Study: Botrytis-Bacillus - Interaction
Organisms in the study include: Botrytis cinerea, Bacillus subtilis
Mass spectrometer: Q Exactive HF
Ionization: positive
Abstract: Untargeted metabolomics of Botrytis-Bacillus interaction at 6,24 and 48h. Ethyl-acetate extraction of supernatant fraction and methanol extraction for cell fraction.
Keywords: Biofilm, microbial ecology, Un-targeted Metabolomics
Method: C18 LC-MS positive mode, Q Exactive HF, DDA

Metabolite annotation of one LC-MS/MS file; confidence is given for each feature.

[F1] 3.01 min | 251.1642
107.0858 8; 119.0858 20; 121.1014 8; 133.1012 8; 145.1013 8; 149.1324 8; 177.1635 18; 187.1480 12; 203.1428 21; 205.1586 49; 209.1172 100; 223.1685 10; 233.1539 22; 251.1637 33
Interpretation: C15H23O3+; most likely C15H22O3 as [M+H]+. No structure assigned. Confidence 0.91.
Peak formulas, by exact mass: m/z 107.0858 C8H11+; m/z 119.0858 C9H11+; m/z 121.1014 C9H13+; m/z 133.1012 C10H13+; m/z 145.1013 C11H13+; m/z 149.1324 C11H17+; m/z 177.1635 C13H21+ (loss of C2H2O3); m/z 187.1480 C14H19+ (loss of CH2O2 + H2O); m/z 203.1428 C14H19O+ (loss of CH4O2); m/z 205.1586 C14H21O+ (loss of CH2O2); m/z 209.1172 C12H17O3+ (loss of C3H6); m/z 233.1539 C15H21O2+ (loss of H2O); m/z 251.1637 precursor

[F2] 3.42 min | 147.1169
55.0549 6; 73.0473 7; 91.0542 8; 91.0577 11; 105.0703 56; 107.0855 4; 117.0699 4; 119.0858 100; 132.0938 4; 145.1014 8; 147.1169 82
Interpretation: The ion is C11H15+. Confidence 1.00.
Peak formulas, by exact mass: m/z 55.0549 C4H7+ (loss of C7H8); m/z 91.0542 C7H7+ (loss of C4H8); m/z 105.0703 C8H9+ (loss of C3H6); m/z 107.0855 C8H11+ (loss of C3H4); m/z 119.0858 C9H11+ (loss of C2H4); m/z 147.1169 precursor

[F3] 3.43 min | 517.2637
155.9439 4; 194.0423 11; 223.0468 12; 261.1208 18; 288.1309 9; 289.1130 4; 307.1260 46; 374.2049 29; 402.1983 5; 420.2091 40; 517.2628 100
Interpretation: C24H38N4NaO7+; most likely C24H38N4O7 as [M+Na]+. No structure assigned. Confidence 0.94.
Peak formulas, by exact mass: m/z 194.0423 C7H9NNaO4+; m/z 223.0468 C8H7N4O4+; m/z 289.1130 C8H18N4NaO6+; m/z 307.1260 C10H19N4O7+; m/z 374.2049 C18H29N3NaO4+; m/z 517.2628 precursor

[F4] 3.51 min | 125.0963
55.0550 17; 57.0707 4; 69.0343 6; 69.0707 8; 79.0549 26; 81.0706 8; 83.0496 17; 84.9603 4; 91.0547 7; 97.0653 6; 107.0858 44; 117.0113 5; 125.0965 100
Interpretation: The ion is C8H13O+. Confidence 0.99.
Peak formulas, by exact mass: m/z 55.0550 C4H7+ (loss of C4H6O); m/z 57.0707 C4H9+ (loss of C4H4O); m/z 69.0343 C4H5O+ (loss of C4H8); m/z 69.0707 C5H9+ (loss of C3H4O); m/z 79.0549 C6H7+ (loss of C2H6O); m/z 81.0706 C6H9+ (loss of C2H4O); m/z 83.0496 C5H7O+ (loss of C3H6); m/z 91.0547 C7H7+ (loss of CH6O); m/z 97.0653 C6H9O+ (loss of C2H4); m/z 107.0858 C8H11+ (loss of H2O); m/z 125.0965 precursor

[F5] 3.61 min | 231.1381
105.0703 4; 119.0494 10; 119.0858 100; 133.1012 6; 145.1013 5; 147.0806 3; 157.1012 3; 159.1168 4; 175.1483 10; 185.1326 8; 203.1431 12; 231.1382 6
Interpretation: The ion is C15H19O2+. Confidence 1.00.
Peak formulas, by exact mass: m/z 119.0494 C8H7O+; m/z 119.0858 C9H11+; m/z 133.1012 C10H13+ (loss of C5H6O2); m/z 145.1013 C11H13+ (loss of C4H6O2); m/z 159.1168 C12H15+ (loss of C3H4O2); m/z 175.1483 C13H19+ (loss of C2O2); m/z 185.1326 C14H17+ (loss of CH2O2); m/z 203.1431 C14H19O+ (loss of CO); m/z 231.1382 precursor

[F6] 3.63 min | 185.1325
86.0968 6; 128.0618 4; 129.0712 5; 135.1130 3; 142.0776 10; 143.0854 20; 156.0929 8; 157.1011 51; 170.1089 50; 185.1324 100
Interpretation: Level 4: C14H17+.
Peak formulas, by exact mass: m/z 142.0776 C11H10+•; m/z 143.0854 C11H11+ (loss of C3H6); m/z 156.0929 C12H12+•; m/z 157.1011 C12H13+ (loss of C2H4); m/z 170.1089 C13H14+•; m/z 185.1324 precursor

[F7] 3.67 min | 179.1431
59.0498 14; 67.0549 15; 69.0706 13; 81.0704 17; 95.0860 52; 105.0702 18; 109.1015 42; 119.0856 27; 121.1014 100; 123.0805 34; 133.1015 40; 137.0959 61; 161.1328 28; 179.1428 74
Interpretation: The ion is C12H19O+. Confidence 1.00.
Peak formulas, by exact mass: m/z 59.0498 C3H7O+; m/z 67.0549 C5H7+; m/z 69.0706 C5H9+; m/z 81.0704 C6H9+ (loss of C6H10O); m/z 95.0860 C7H11+ (loss of C5H8O); m/z 105.0702 C8H9+ (loss of C4H10O); m/z 109.1015 C8H13+ (loss of C4H6O); m/z 119.0856 C9H11+ (loss of C3H8O); m/z 121.1014 C9H13+ (loss of C3H6O); m/z 123.0805 C8H11O+ (loss of C4H8); m/z 133.1015 C10H13+ (loss of C2H6O); m/z 137.0959 C9H13O+ (loss of C3H6); m/z 161.1328 C12H17+ (loss of H2O); m/z 179.1428 precursor

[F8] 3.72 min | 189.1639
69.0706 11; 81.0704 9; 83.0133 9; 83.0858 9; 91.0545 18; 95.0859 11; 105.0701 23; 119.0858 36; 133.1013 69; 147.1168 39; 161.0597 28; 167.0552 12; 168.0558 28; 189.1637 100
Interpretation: The ion is C14H21+. Confidence 1.00.
Peak formulas, by exact mass: m/z 69.0706 C5H9+; m/z 81.0704 C6H9+; m/z 83.0858 C6H11+; m/z 91.0545 C7H7+ (loss of C7H14); m/z 95.0859 C7H11+ (loss of C7H10); m/z 105.0701 C8H9+ (loss of C6H12); m/z 119.0858 C9H11+ (loss of C5H10); m/z 133.1013 C10H13+ (loss of C4H8); m/z 147.1168 C11H15+ (loss of C3H6); m/z 189.1637 precursor
